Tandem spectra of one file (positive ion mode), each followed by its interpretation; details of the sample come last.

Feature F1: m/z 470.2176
115.051 (2), 191.084 (6, C15H11+), 205.099 (3), 215.088 (6), 216.094 (7), 217.092 (2), 219.065 (2), 231.115 (9, C18H15+), 232.134 (2), 276.175 (100, C20H22N+), 277.176 (15), 294.186 (69, C20H24NO+), 295.186 (13), 470.217 (47, C26H32NO7+ (precursor))
Interpretation: Likely formula C26H31NO7 ([M+H]+, ion C26H32NO7+). Estimated probability 0.90. tR 2.6 min.
Candidates for C26H31NO7 [M+H]+, with the chance of each: CN(C)CCC=C1c2ccccc2CC(OC2OC(C(=O)O)C(O)C(O)C2O)c2ccccc21 (in silico) 0.18; C[N+](C)(CCC=C1c2ccccc2CC(O)c2ccccc21)C1OC(C(=O)[O-])C(O)C(O)C1O 0.09; something else 0.73

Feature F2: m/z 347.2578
112.092 (4), 133.026 (33, C8H5O2+), 133.062 (9), 134.035 (4), 135.044 (8, C8H7O2+), 136.045 (4), 147.081 (8, C10H11O+), 151.039 (100, C8H7O3+), 152.042 (8), 161.059 (31, C10H9O2+), 161.095 (6, C11H13O+), 162.098 (3), 173.093 (5), 175.077 (7), 176.078 (8), 179.071 (9, C10H11O3+), 187.108 (4), 301.250 (4, C21H33O+ loss of CH2O2), 305.208 (3), 329.248 (44, C22H33O2+ loss of H2O), 330.249 (15), 347.260 (65, C22H35O3+ (precursor))
Interpretation: C22H34O3, [M+H]+: Ginkgolic acid or an isomer (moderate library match). C(=O)(O)c1c(O)cccc1CCCCCCCC=CCCCCCC Chain, branch and double-bond positions are not determined. Compound class: Benzenoids > Benzene and substituted derivatives. tR 4.6 min.

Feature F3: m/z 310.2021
79.056 (12), 85.027 (82, C4H5O2+), 91.053 (10, C7H7+), 103.040 (9), 105.071 (9, C8H9+), 127.075 (10, C7H11O2+), 144.103 (18), 155.103 (8), 171.134 (13), 175.035 (10), 176.045 (13), 199.112 (9, C14H15O+), 223.098 (9, C12H15O4+ loss of C5H13N), 224.941 (8), 233.154 (7, C15H21O2+ loss of C2H7NO2), 248.994 (9), 250.182 (7), 251.125 (36, C14H19O4+ loss of C3H9N), 254.000 (9), 263.143 (10), 308.189 (18), 310.199 (100, C17H28NO4+ (precursor))
Interpretation: [M+H]+ of CAR 10:3, C17H27NO4 (rule-based lipid annotation). tR 3.0 min.

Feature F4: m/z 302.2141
81.069 (17, C6H9+), 83.087 (14, C6H11+), 93.071 (9, C7H9+), 95.082 (22), 96.086 (8), 107.086 (11, C8H11+), 133.100 (24, C10H13+), 137.095 (7, C9H13O+), 161.130 (16), 163.151 (30), 165.163 (100, C12H21+), 165.186 (10), 166.169 (9), 167.065 (10), 189.162 (63, C14H21+), 190.133 (11), 194.906 (9), 207.176 (47, C14H23O+ loss of C2H9NOS), 208.169 (8, C13H22NO+ loss of C3H10OS), 225.186 (17, C14H25O2+ loss of C2H7NS), 285.187 (64, C16H29O2S+ loss of NH3), 286.190 (11)
Interpretation: The ion is C16H32NO2S+. Estimated probability 0.97. tR 3.7 min.

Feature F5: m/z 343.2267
81.068 (25, C6H9+), 95.084 (35, C7H11+), 97.101 (14, C7H13+), 109.101 (29, C8H13+), 121.099 (31, C9H13+), 123.117 (40, C9H15+), 131.083 (14), 133.031 (10), 145.067 (13), 151.038 (72, C8H7O3+), 151.152 (9), 161.058 (10, C10H9O2+), 165.054 (10, C9H9O3+), 175.076 (17, C11H11O2+), 175.151 (10), 177.054 (11, C10H9O3+), 187.073 (9, C12H11O2+), 201.091 (12, C13H13O2+), 307.201 (19, C22H27O+ loss of 2 H2O), 325.216 (100, C22H29O2+ loss of H2O), 326.223 (21), 343.229 (95, C22H31O3+ (precursor))
Interpretation: The ion is C22H31O3+. Estimated probability 1.00. tR 4.3 min.

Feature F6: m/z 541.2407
199.021 (5), 347.201 (3), 348.205 (1), 365.208 (44, C22H30NaO3+), 366.213 (10), 541.241 (100, C28H38NaO9+ (precursor))
Interpretation: Likely formula C28H38O9 ([M+Na]+, ion C28H38NaO9+). Estimated probability 0.97. tR 4.3 min.

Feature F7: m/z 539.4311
97.101 (20, C7H13+), 111.118 (28), 165.090 (51, C10H13O2+), 177.158 (22), 203.140 (20), 223.170 (27, C14H23O2+), 263.238 (49, C18H31O+), 282.283 (20), 343.264 (39), 375.359 (22, C26H47O+), 379.284 (49, C23H39O4+), 391.356 (50, C26H47O2+), 392.367 (40), 468.392 (19), 485.401 (30, C32H53O3+ loss of 3 H2O), 503.412 (100, C32H55O4+ loss of 2 H2O), 504.413 (38), 519.404 (21), 521.423 (89, C32H57O5+ loss of H2O), 522.422 (83), 537.360 (32), 537.419 (49)
Interpretation: Ion formula probably C32H59O6+. Estimated probability 0.53. tR 5.4 min.

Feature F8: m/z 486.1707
128.952 (7), 135.002 (6), 149.054 (12), 161.130 (5), 163.004 (8), 199.021 (5, C6H8NaO6+), 233.145 (5), 247.088 (5), 264.998 (5), 288.156 (8), 310.140 (100, C17H21NNaO3+), 311.152 (22), 312.154 (10), 328.150 (18), 328.839 (6), 335.123 (6), 343.205 (7), 346.881 (6), 351.041 (5), 381.030 (8), 439.136 (6, C22H24NaO8+ loss of CH5NO), 486.169 (12, C23H29NNaO9+ (precursor))
Interpretation: Likely formula C23H29NO9 ([M+Na]+, ion C23H29NNaO9+). Likely class: Organooxygen compounds. Another ion of the same compound would help confirm this. Estimated probability 0.92. tR 3.0 min.

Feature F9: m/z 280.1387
85.028 (11, C4H5O2+), 114.090 (9, C6H12NO+), 118.063 (5, C8H8N+), 118.084 (44, C5H12NO2+), 130.084 (11), 143.050 (6, C10H7O+), 146.078 (9), 150.079 (10), 160.061 (15, C6H10NO4+), 160.096 (33, C7H14NO3+), 161.066 (7), 169.822 (5), 198.110 (9, C10H16NO3+ loss of CH6O4), 216.125 (58), 234.133 (12, C10H20NO5+ loss of CH2O2), 234.978 (12), 244.119 (29, C11H18NO5+ loss of 2 H2O), 245.120 (14), 261.023 (6), 262.128 (100, C11H20NO6+ loss of H2O), 263.131 (22), 280.138 (20, C11H22NO7+ (precursor))
Interpretation: Likely formula C11H21NO7 ([M+H]+, ion C11H22NO7+). Likely class: Carboxylic acids and derivatives. Estimated probability 0.95. tR 0.3 min.
Candidates for C11H21NO7 [M+H]+, with the chance of each: CC(C)C(NC(C=O)C(O)C(O)C(O)CO)C(=O)O 0.18; CC(C)C(NC1OC(CO)C(O)C(O)C1O)C(=O)O 0.17; N-(1-deoxy-fructopyranos-1-yl)-valine betaine, CC(C)C(NCC1(O)OCC(O)C(O)C1O)C(=O)O 0.04; N-(1-Deoxy-1-fructosyl)valine, CC(C)C(NCC1(O)OC(CO)C(O)C1O)C(=O)O 0.03; something else 0.58

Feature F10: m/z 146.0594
84.042 (9), 118.065 (51, C8H8N+ loss of CO), 128.040 (5), 128.951 (9), 146.059 (100, C9H8NO+ (precursor))
Interpretation: The ion is C9H8NO+. Estimated probability 0.96. tR 1.4 min.

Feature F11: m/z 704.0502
132.987 (3), 326.905 (2), 476.941 (5), 558.020 (2), 586.978 (2), 587.799 (3), 634.568 (2), 637.972 (2), 643.822 (2), 643.911 (4), 644.011 (100, C18H18ClF3NO19+ loss of CH4N2O), 644.969 (3), 645.015 (10), 646.032 (11, C17H20ClF3N3O18+ loss of C2H2O2), 646.997 (2), 647.042 (2), 648.121 (2), 649.510 (2), 661.989 (2)
Interpretation: Ion C19H22ClF3N3O20+; neutral C19H21ClF3N3O20, RDBE 9; structure open. tR 1.6 min.

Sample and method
Organism: Homo sapiens
Instrument: maXis
Study: DrugMetabolism
Repository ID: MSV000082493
